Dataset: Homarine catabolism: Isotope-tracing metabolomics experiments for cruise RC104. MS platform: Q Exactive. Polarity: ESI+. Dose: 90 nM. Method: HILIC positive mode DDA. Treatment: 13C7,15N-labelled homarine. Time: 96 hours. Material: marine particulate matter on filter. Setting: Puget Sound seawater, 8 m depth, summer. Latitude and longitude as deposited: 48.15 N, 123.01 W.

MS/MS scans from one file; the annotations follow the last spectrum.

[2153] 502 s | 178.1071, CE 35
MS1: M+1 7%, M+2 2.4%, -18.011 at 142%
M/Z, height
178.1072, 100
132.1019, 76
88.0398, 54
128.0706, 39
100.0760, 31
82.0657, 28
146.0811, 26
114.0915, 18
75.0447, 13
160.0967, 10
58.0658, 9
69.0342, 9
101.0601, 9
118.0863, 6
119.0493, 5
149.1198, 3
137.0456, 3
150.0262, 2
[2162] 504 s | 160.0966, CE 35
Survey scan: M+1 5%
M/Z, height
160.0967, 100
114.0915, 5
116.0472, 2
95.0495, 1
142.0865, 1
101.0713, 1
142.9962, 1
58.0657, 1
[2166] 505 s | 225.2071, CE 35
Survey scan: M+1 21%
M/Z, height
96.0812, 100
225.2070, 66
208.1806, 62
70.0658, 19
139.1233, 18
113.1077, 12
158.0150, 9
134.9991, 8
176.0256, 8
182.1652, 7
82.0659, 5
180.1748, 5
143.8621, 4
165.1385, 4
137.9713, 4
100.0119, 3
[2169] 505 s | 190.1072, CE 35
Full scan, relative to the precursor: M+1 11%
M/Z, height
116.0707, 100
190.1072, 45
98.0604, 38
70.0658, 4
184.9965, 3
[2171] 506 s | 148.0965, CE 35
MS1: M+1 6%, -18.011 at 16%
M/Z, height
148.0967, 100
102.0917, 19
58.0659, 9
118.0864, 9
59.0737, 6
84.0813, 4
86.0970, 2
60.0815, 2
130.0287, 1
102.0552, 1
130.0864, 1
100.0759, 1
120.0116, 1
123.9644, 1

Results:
2153 (178.1071): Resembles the [M+H]+ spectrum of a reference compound (CC(O)CNC(CO)C(=O)O, m/z 164.0917); the precursor differs by +CH2. (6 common, 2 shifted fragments) So [M+H]+ of C7H15NO4. The link is tentative.
Annotated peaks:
- 58.0658 C3H8N+
- 82.0657 C5H8N+ loss of C2H8O4
- 88.0398 C3H6NO2+ loss of C4H10O2
- 100.0760 C5H10NO+ loss of C2H6O3
- 114.0915 C6H12NO+ loss of CH2O2 + H2O
- 118.0863 C5H12NO2+ loss of C2H4O2
- 128.0706 C6H10NO2+ loss of CH6O2
- 132.1019 C6H14NO2+ loss of CH2O2
- 146.0811 C6H12NO3+ loss of CH4O
- 160.0967 C7H14NO3+ loss of H2O
- 178.1072 precursor
2162 (160.0966): Composition C7H14NO3+; not identified further.
Annotated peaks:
- 58.0657 C3H8N+
- 95.0495 C6H7O+ loss of CH7NO2
- 114.0915 C6H12NO+ loss of CH2O2
- 142.0865 C7H12NO2+ loss of H2O
- 160.0967 precursor
2166 (225.2071): C12H25N4+; most likely C12H24N4 as [M+H]+. No structure assigned.
Ranked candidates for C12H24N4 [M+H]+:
- CC1CC2NC(C)NC3NC(C)CC(N1)C23: 0.14
- 5,12-dimethyl-1,4,8,11-tetrazacyclotetradeca-4,11-diene, CC1=NCCNCCC(C)=NCCNCC1: 0.10
- CC1CC2NC(C)CC3NC(C)CC(N1)N32: 0.04
- other: 0.72
Annotated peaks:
- 70.0658 C4H8N+
- 82.0659 C5H8N+
- 96.0812 C6H10N+
- 113.1077 C6H13N2+
- 139.1233 C8H15N2+ loss of C4H10N2
- 165.1385 C10H17N2+ loss of C2H8N2
- 182.1652 C10H20N3+ loss of C2H5N
- 208.1806 C12H22N3+ loss of NH3
- 225.2070 precursor
2169 (190.1072): Composition C8H16NO4+; not identified further. Likely class: Carboxylic acids and derivatives.
Annotated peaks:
- 70.0658 C4H8N+
- 98.0604 C5H8NO+ loss of C3H8O3
- 116.0707 C5H10NO2+ loss of C3H6O2
- 190.1072 precursor
2171 (148.0965): Composition C6H14NO3+; not identified further. Likely class: Carboxylic acids and derivatives.
Annotated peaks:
- 58.0659 C3H8N+ loss of C3H6O3
- 60.0815 C3H10N+ loss of C3H4O3
- 84.0813 C5H10N+ loss of CH2O2 + H2O
- 86.0970 C5H12N+ loss of CH2O3
- 102.0552 C4H8NO2+ loss of C2H6O
- 102.0917 C5H12NO+ loss of CH2O2
- 118.0864 C5H12NO2+ loss of CH2O
- 130.0864 C6H12NO2+ loss of H2O
- 148.0967 precursor
